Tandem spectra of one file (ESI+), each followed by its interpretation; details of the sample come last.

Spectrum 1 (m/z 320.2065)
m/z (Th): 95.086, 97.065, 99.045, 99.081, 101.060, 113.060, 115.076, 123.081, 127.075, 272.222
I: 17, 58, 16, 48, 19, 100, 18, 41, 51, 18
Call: Composition C15H30NO6+; not identified further. RT 5.9 min.
Peak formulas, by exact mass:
  95.086 C7H11+
  97.065 C6H9O+
  99.045 C5H7O2+
  99.081 C6H11O+
  101.060 C5H9O2+
  113.060 C6H9O2+
  115.076 C6H11O2+
  127.075 C7H11O2+ (C8H19NO4 lost)

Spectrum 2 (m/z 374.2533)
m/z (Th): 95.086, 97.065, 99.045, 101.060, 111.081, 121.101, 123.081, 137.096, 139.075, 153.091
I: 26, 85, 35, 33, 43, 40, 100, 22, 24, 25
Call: Composition C19H36NO6+; not identified further. RT 6.1 min.
Peak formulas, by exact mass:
  95.086 C7H11+
  97.065 C6H9O+
  99.045 C5H7O2+
  101.060 C5H9O2+
  111.081 C7H11O+
  139.075 C8H11O2+
  153.091 C9H13O2+

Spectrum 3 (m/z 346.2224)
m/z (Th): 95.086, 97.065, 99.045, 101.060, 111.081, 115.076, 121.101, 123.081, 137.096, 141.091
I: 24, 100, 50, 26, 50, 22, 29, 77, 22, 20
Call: Composition C17H32NO6+; not identified further. RT 6.1 min.
Peak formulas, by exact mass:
  95.086 C7H11+
  97.065 C6H9O+
  99.045 C5H7O2+
  101.060 C5H9O2+
  111.081 C7H11O+
  115.076 C6H11O2+
  141.091 C8H13O2+

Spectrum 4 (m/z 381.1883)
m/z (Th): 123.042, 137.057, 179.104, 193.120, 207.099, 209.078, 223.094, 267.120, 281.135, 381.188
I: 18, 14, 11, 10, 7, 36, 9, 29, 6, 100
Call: C18H30NaO7+; most likely C18H30O7 as [M+Na]+. No structure assigned. RT 6.0 min.
Peak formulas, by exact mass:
  123.042 C5H8NaO2+
  137.057 C6H10NaO2+
  179.104 C9H16NaO2+
  193.120 C10H18NaO2+ (C8H12O5 lost)
  207.099 C10H16NaO3+ (C8H14O4 lost)
  209.078 C9H14NaO4+ (C9H16O3 lost)
  223.094 C10H16NaO4+ (C8H14O3 lost)
  267.120 C12H20NaO5+ (C6H10O2 lost)
  381.188 precursor

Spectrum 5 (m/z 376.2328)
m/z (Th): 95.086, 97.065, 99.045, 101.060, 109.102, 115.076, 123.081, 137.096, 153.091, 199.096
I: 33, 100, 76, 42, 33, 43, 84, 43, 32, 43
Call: C18H34NO7+; most likely C18H30O7 as [M+NH4]+. No structure assigned. RT 6.0 min.
Peak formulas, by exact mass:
  95.086 C7H11+
  97.065 C6H9O+
  99.045 C5H7O2+
  101.060 C5H9O2+
  109.102 C8H13+
  115.076 C6H11O2+
  153.091 C9H13O2+
  199.096 C10H15O4+ (C8H19NO3 lost)

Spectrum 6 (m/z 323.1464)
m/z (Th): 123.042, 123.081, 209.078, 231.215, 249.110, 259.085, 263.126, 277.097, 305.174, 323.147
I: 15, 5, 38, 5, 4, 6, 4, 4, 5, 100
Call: C15H24NaO6+; most likely C15H24O6 as [M+Na]+. No structure assigned. RT 6.1 min.
Peak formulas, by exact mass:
  123.042 C5H8NaO2+
  209.078 C9H14NaO4+ (C6H10O2 lost)
  249.110 C12H18NaO4+ (C3H6O2 lost)
  263.126 C13H20NaO4+ (C2H4O2 lost)
  323.147 precursor

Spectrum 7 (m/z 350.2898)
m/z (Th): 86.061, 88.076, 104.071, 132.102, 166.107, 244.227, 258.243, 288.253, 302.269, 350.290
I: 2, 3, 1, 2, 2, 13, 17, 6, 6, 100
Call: Composition C18H40NO5+; not identified further. RT 6.0 min.
Peak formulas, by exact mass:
  86.061 C4H8NO+
  88.076 C4H10NO+
  104.071 C4H10NO2+
  132.102 C6H14NO2+
  166.107 C6H16NO4+ (C12H24O lost)
  244.227 C14H30NO2+ (C4H10O3 lost)
  258.243 C15H32NO2+ (C3H8O3 lost)
  350.290 precursor

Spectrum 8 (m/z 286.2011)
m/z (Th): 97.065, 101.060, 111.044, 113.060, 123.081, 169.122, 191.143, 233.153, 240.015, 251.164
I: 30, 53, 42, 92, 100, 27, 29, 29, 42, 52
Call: C15H28NO4+; most likely C15H24O4 as [M+NH4]+. No structure assigned. RT 6.3 min.
Peak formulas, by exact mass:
  97.065 C6H9O+ (C9H19NO3 lost)
  101.060 C5H9O2+ (C10H19NO2 lost)
  111.044 C6H7O2+ (C9H21NO2 lost)
  113.060 C6H9O2+ (C9H19NO2 lost)
  169.122 C10H17O2+ (C5H11NO2 lost)
  191.143 C13H19O+ (C2H9NO3 lost)

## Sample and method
Source given for the study: environmental samples
Mass spectrometer: Q Exactive
Method: positive mode
Dataset: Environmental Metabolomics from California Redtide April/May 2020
